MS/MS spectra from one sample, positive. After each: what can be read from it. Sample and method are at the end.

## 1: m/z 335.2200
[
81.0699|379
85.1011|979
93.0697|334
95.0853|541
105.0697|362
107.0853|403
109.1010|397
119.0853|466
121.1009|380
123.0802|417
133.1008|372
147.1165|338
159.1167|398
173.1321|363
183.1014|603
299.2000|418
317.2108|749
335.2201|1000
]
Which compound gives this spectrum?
The ion is C20H31O4+. Confidence 1.00. Retention time: 9.7 min.
Fragment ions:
m/z 335.2201 C20H31O4+ precursor
m/z 317.2108 C20H29O3+ loss of H2O
m/z 299.2000 C20H27O2+ loss of 2 H2O
m/z 183.1014 C10H15O3+
m/z 173.1321 C13H17+
m/z 147.1165 C11H15+
m/z 123.0802 C8H11O+
m/z 119.0853 C9H11+
m/z 109.1010 C8H13+
m/z 107.0853 C8H11+
m/z 105.0697 C8H9+
m/z 95.0853 C7H11+
m/z 93.0697 C7H9+
m/z 85.1011 C6H13+
m/z 81.0699 C6H9+

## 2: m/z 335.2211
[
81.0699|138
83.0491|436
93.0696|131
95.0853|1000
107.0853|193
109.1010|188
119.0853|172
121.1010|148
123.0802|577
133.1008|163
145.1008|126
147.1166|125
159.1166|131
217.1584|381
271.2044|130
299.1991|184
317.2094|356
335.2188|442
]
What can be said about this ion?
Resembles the [M+H-2H2O]+ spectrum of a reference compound (CC1CCC2(CO)C(C(=O)O)=CCCC2C1(C)CCC(CO)CCO, m/z 319.2268); the precursor differs by +O. Ion formula C20H31O4+. The link is tentative. Retention time: 9.6 min.
Fragment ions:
m/z 335.2188 C20H31O4+ precursor
m/z 299.1991 C20H27O2+ loss of 2 H2O
m/z 271.2044 C19H27O+ loss of CH2O2 + H2O
m/z 147.1166 C11H15+
m/z 123.0802 C8H11O+
m/z 119.0853 C9H11+
m/z 109.1010 C8H13+
m/z 107.0853 C8H11+
m/z 95.0853 C7H11+
m/z 93.0696 C7H9+
m/z 83.0491 C5H7O+
m/z 81.0699 C6H9+

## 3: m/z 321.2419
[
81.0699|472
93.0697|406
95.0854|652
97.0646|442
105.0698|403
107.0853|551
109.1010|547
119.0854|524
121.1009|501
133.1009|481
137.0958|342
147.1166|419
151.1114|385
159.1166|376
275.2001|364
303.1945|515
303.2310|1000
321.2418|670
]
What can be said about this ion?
The ion is C20H33O3+. Confidence 1.00. Retention time: 9.9 min.
Fragment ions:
m/z 321.2418 C20H33O3+ precursor
m/z 303.2310 C20H31O2+ loss of H2O
m/z 275.2001 C18H27O2+ loss of C2H6O
m/z 151.1114 C10H15O+
m/z 147.1166 C11H15+
m/z 137.0958 C9H13O+
m/z 119.0854 C9H11+
m/z 109.1010 C8H13+
m/z 107.0853 C8H11+
m/z 105.0698 C8H9+
m/z 97.0646 C6H9O+
m/z 95.0854 C7H11+
m/z 93.0697 C7H9+
m/z 81.0699 C6H9+

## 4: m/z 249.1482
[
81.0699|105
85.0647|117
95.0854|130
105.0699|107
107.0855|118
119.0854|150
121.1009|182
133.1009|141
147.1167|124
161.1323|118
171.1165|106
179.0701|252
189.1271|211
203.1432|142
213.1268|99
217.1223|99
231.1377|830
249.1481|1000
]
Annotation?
The ion is C15H21O3+. Confidence 1.00. Retention time: 9.7 min.
Fragment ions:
m/z 249.1481 C15H21O3+ precursor
m/z 231.1377 C15H19O2+ loss of H2O
m/z 217.1223 C14H17O2+ loss of CH4O
m/z 213.1268 C15H17O+ loss of 2 H2O
m/z 203.1432 C14H19O+ loss of CH2O2
m/z 189.1271 C13H17O+ loss of C2H4O2
m/z 179.0701 C10H11O3+ loss of C5H10
m/z 171.1165 C13H15+ loss of C2H6O3
m/z 161.1323 C12H17+ loss of C3H4O3
m/z 147.1167 C11H15+
m/z 119.0854 C9H11+
m/z 107.0855 C8H11+
m/z 105.0699 C8H9+
m/z 95.0854 C7H11+
m/z 85.0647 C5H9O+
m/z 81.0699 C6H9+

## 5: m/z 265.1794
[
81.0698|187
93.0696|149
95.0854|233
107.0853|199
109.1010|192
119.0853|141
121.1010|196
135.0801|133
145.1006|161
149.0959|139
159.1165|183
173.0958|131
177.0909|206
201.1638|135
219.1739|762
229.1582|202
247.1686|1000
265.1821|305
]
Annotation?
Likely formula C16H24O3 ([M+H]+, ion C16H25O3+). Confidence 0.87. Retention time: 9.7 min.
Fragment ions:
m/z 265.1821 C16H25O3+ precursor
m/z 247.1686 C16H23O2+ loss of H2O
m/z 229.1582 C16H21O+ loss of 2 H2O
m/z 219.1739 C15H23O+ loss of CH2O2
m/z 201.1638 C15H21+ loss of CH2O2 + H2O
m/z 177.0909 C11H13O2+ loss of C5H12O
m/z 149.0959 C10H13O+
m/z 135.0801 C9H11O+
m/z 119.0853 C9H11+
m/z 109.1010 C8H13+
m/z 107.0853 C8H11+
m/z 95.0854 C7H11+
m/z 93.0696 C7H9+
m/z 81.0698 C6H9+

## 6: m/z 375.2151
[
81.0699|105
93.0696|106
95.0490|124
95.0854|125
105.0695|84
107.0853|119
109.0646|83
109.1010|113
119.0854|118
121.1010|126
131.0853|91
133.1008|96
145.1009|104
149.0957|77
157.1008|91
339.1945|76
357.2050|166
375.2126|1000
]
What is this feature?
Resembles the [M+H]+ spectrum of 7-ethenyl-1,4a,7-trimethyl-6-oxo-2,3,4,8,8a,9,10,10a-octahydrophenanthrene-1-carboxylic acid (C=CC1(C)CC2=C(CC1=O)C1(C)CCCC(C)(C(=O)O)C1CC2, m/z 317.2111); the precursor differs by +C2H2O2. That gives C22H30O5 ([M+H]+). The scaffold is a hypothesis. Retention time: 9.5 min.
Fragment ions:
m/z 375.2126 C22H31O5+ precursor
m/z 357.2050 C22H29O4+ loss of H2O
m/z 157.1008 C12H13+
m/z 149.0957 C10H13O+
m/z 131.0853 C10H11+
m/z 119.0854 C9H11+
m/z 109.1010 C8H13+
m/z 109.0646 C7H9O+
m/z 107.0853 C8H11+
m/z 105.0695 C8H9+
m/z 95.0854 C7H11+
m/z 95.0490 C6H7O+
m/z 93.0696 C7H9+
m/z 81.0699 C6H9+

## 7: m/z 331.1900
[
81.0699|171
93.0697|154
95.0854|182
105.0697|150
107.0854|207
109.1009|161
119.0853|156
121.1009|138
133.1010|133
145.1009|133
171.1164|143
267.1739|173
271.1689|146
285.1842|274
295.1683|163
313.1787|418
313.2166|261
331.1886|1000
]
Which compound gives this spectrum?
The ion is C20H27O4+. Confidence 0.99. Retention time: 9.7 min.
Fragment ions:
m/z 331.1886 C20H27O4+ precursor
m/z 313.1787 C20H25O3+ loss of H2O
m/z 295.1683 C20H23O2+ loss of 2 H2O
m/z 285.1842 C19H25O2+ loss of CH2O2
m/z 271.1689 C18H23O2+ loss of C2H4O2
m/z 267.1739 C19H23O+ loss of CH2O2 + H2O
m/z 171.1164 C13H15+
m/z 119.0853 C9H11+
m/z 109.1009 C8H13+
m/z 107.0854 C8H11+
m/z 105.0697 C8H9+
m/z 95.0854 C7H11+
m/z 93.0697 C7H9+
m/z 81.0699 C6H9+

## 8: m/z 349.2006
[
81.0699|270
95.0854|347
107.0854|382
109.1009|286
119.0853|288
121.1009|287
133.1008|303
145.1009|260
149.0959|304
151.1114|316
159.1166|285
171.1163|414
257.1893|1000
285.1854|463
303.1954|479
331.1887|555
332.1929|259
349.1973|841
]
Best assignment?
Unassigned. Retention time: 9.5 min.

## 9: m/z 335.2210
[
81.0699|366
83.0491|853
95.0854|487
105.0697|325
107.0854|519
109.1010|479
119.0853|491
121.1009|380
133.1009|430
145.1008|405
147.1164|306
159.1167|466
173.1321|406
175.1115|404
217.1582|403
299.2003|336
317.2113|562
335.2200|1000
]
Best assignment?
The ion is C20H31O4+. Confidence 1.00. Retention time: 9.8 min.
Fragment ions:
m/z 335.2200 C20H31O4+ precursor
m/z 317.2113 C20H29O3+ loss of H2O
m/z 299.2003 C20H27O2+ loss of 2 H2O
m/z 217.1582 C15H21O+
m/z 175.1115 C12H15O+
m/z 173.1321 C13H17+
m/z 147.1164 C11H15+
m/z 119.0853 C9H11+
m/z 109.1010 C8H13+
m/z 107.0854 C8H11+
m/z 105.0697 C8H9+
m/z 95.0854 C7H11+
m/z 83.0491 C5H7O+
m/z 81.0699 C6H9+

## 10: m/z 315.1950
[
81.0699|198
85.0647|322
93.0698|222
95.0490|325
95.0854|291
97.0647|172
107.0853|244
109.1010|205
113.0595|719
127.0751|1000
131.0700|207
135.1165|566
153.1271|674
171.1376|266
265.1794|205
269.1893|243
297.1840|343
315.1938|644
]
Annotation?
The ion is C20H27O3+. Confidence 1.00. Retention time: 9.8 min.
Fragment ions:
m/z 315.1938 C20H27O3+ precursor
m/z 297.1840 C20H25O2+ loss of H2O
m/z 269.1893 C19H25O+ loss of CH2O2
m/z 265.1794 C16H25O3+ loss of C4H2
m/z 171.1376 C10H19O2+
m/z 153.1271 C10H17O+
m/z 135.1165 C10H15+
m/z 131.0700 C6H11O3+
m/z 127.0751 C7H11O2+
m/z 113.0595 C6H9O2+
m/z 109.1010 C8H13+
m/z 107.0853 C8H11+
m/z 97.0647 C6H9O+
m/z 95.0854 C7H11+
m/z 95.0490 C6H7O+
m/z 93.0698 C7H9+
m/z 85.0647 C5H9O+
m/z 81.0699 C6H9+

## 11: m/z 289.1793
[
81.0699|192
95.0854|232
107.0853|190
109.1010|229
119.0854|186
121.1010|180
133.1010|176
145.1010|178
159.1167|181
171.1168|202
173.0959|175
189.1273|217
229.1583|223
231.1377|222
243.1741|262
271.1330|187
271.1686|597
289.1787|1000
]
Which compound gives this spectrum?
The ion is C18H25O3+. Confidence 0.99. Retention time: 9.8 min.
Fragment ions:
m/z 289.1787 C18H25O3+ precursor
m/z 271.1686 C18H23O2+ loss of H2O
m/z 243.1741 C17H23O+ loss of CH2O2
m/z 231.1377 C15H19O2+ loss of C3H6O
m/z 229.1583 C16H21O+ loss of C2H4O2
m/z 189.1273 C13H17O+
m/z 173.0959 C12H13O+
m/z 171.1168 C13H15+
m/z 119.0854 C9H11+
m/z 109.1010 C8H13+
m/z 107.0853 C8H11+
m/z 95.0854 C7H11+
m/z 81.0699 C6H9+

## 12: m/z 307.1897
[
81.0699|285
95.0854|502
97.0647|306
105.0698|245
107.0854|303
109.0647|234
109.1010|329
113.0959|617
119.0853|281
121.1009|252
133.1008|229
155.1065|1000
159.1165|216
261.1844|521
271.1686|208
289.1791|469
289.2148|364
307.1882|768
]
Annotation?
The ion is C18H27O4+. Confidence 0.99. Retention time: 9.8 min.
Fragment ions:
m/z 307.1882 C18H27O4+ precursor
m/z 289.1791 C18H25O3+ loss of H2O
m/z 271.1686 C18H23O2+ loss of 2 H2O
m/z 261.1844 C17H25O2+ loss of CH2O2
m/z 155.1065 C9H15O2+
m/z 119.0853 C9H11+
m/z 113.0959 C7H13O+
m/z 109.1010 C8H13+
m/z 109.0647 C7H9O+
m/z 107.0854 C8H11+
m/z 105.0698 C8H9+
m/z 97.0647 C6H9O+
m/z 95.0854 C7H11+
m/z 81.0699 C6H9+
